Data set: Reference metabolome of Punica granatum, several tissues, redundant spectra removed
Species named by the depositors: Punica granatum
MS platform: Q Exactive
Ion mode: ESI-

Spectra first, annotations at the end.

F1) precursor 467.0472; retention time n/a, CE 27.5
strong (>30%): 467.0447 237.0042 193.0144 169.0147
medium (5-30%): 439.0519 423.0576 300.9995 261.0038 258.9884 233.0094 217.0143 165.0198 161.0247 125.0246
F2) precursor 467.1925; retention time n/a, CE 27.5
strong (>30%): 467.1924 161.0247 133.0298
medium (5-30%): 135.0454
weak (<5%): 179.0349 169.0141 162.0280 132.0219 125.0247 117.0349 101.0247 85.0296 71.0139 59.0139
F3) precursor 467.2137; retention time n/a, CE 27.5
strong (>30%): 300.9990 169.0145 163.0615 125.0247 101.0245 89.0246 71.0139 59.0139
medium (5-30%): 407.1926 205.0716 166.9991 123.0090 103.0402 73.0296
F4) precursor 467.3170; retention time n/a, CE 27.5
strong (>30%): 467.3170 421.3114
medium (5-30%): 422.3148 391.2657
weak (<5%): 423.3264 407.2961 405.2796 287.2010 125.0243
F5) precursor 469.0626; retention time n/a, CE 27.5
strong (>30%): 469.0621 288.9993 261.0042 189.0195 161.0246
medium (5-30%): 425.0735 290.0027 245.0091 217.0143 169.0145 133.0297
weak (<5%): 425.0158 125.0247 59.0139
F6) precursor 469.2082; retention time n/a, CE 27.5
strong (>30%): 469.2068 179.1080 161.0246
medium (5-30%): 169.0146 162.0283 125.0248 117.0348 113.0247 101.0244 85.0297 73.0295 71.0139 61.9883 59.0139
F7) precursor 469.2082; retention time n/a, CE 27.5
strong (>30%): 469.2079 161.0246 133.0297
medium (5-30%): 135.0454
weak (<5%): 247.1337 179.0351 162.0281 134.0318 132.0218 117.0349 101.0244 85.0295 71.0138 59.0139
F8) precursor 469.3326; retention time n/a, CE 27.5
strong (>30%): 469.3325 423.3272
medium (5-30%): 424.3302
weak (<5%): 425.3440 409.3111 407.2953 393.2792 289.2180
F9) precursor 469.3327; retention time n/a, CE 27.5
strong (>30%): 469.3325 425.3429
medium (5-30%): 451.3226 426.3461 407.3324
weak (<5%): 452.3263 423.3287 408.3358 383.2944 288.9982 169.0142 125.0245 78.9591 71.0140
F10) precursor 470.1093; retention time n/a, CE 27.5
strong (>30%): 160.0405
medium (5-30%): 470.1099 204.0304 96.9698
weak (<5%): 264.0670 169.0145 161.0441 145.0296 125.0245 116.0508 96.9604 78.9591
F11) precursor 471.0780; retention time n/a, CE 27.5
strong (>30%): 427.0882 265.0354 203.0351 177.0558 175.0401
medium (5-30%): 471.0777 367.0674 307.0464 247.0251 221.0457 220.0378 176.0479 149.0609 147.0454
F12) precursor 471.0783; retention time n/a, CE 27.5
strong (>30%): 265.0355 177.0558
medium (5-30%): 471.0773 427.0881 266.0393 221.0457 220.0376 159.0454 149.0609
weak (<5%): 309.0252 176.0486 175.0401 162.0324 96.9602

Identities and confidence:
F1 (467.0472): No annotation.
F2 (467.1925): Likely formula C23H32O10 ([M-H]-, ion C23H31O10-). (p = 0.98).
Possible structures for C23H32O10 [M-H]- (probability): O=C(C=Cc1ccc(O)c(O)c1)OCC1OC(OCCC2CCC(O)CC2)C(O)C(O)C1O (in silico), p=0.09 | O=C(C=Cc1ccc(O)c(O)c1)OCC1OC(OCCC2(O)CCCCC2)C(O)C(O)C1O (in silico), p=0.04 | other, p=0.87
Peak assignments: 133.0298 C8H5O2- | 135.0454 C8H7O2- | 161.0247 C9H5O3- | 467.1924 C23H31O10- (precursor)
F3 (467.2137): The ion is C20H35O12-.
Possible structures for C18H32O10 [M+CH3COO]- (probability): CCC=CCCOC1OC(COC2OC(C)C(O)C(O)C2O)C(O)C(O)C1O, p=0.13 | other, p=0.87
Peak assignments: 59.0139 C2H3O2- | 71.0139 C3H3O2- | 73.0296 C3H5O2- | 89.0246 C3H5O3- | 101.0245 C4H5O3- | 103.0402 C4H7O3- | 125.0247 C6H5O3- | 163.0615 C6H11O5- | 169.0145 C7H5O5- | 205.0716 C8H13O6- | 407.1926 C18H31O10- (loss of C2H4O2)
F4 (467.3170): The ion is C30H43O4-.
Peak assignments: 391.2657 C27H35O2- (loss of C3H8O2) | 405.2796 C28H37O2- (loss of C2H6O2) | 407.2961 C28H39O2- (loss of C2H4O2) | 421.3114 C29H41O2- (loss of CH2O2) | 467.3170 C30H43O4- (precursor)
F5 (469.0626): Best ion formula, uncertain: C19H17O14-. (p = 0.82).
Peak assignments: 59.0139 C2H3O2- | 125.0247 C6H5O3- | 133.0297 C8H5O2- | 161.0246 C9H5O3- | 169.0145 C7H5O5- | 425.0735 C18H17O12- (loss of CO2) | 469.0621 C19H17O14- (precursor)
F6 (469.2082): The ion is C23H33O10-. (p = 0.97).
Peak assignments: 59.0139 C2H3O2- | 71.0139 C3H3O2- | 73.0295 C3H5O2- | 85.0297 C4H5O2- | 101.0244 C4H5O3- | 113.0247 C5H5O3- | 117.0348 C8H5O- | 125.0248 C6H5O3- | 161.0246 C9H5O3- | 169.0146 C7H5O5- | 179.1080 C11H15O2- | 469.2068 C23H33O10- (precursor)
F7 (469.2082): Likely formula C23H34O10 ([M-H]-, ion C23H33O10-). (p = 0.83).
Peak assignments: 133.0297 C8H5O2- | 135.0454 C8H7O2- | 161.0246 C9H5O3- | 469.2079 C23H33O10- (precursor)
F8 (469.3326): The ion is C30H45O4-. (p = 1.00).
Peak assignments: 423.3272 C29H43O2- (loss of CH2O2) | 469.3325 C30H45O4- (precursor)
F9 (469.3327): The ion is C30H45O4-. (p = 1.00).
Peak assignments: 407.3324 C29H43O- (loss of CH2O3) | 423.3287 C29H43O2- (loss of CH2O2) | 425.3429 C29H45O2- (loss of CO2) | 451.3226 C30H43O3- (loss of H2O) | 469.3325 C30H45O4- (precursor)
F10 (470.1093): No annotation.
F11 (471.0780): Likely formula C19H20O14 ([M-H]-, ion C19H19O14-).
Peak assignments: 147.0454 C9H7O2- | 149.0609 C9H9O2- | 175.0401 C10H7O3- | 176.0479 C10H8O3-• | 177.0558 C10H9O3- | 203.0351 C11H7O4- | 220.0378 C11H8O5-• | 221.0457 C11H9O5- | 247.0251 C12H7O6- | 265.0354 C12H9O7- | 307.0464 C14H11O8- | 367.0674 C16H15O10- | 427.0882 C18H19O12- (loss of CO2) | 471.0777 C19H19O14- (precursor)
F12 (471.0783): Likely formula C19H20O14 ([M-H]-, ion C19H19O14-). (p = 0.98).
Peak assignments: 149.0609 C9H9O2- | 159.0454 C10H7O2- | 177.0558 C10H9O3- | 221.0457 C11H9O5- | 265.0355 C12H9O7- | 427.0881 C18H19O12- (loss of CO2) | 471.0773 C19H19O14- (precursor)
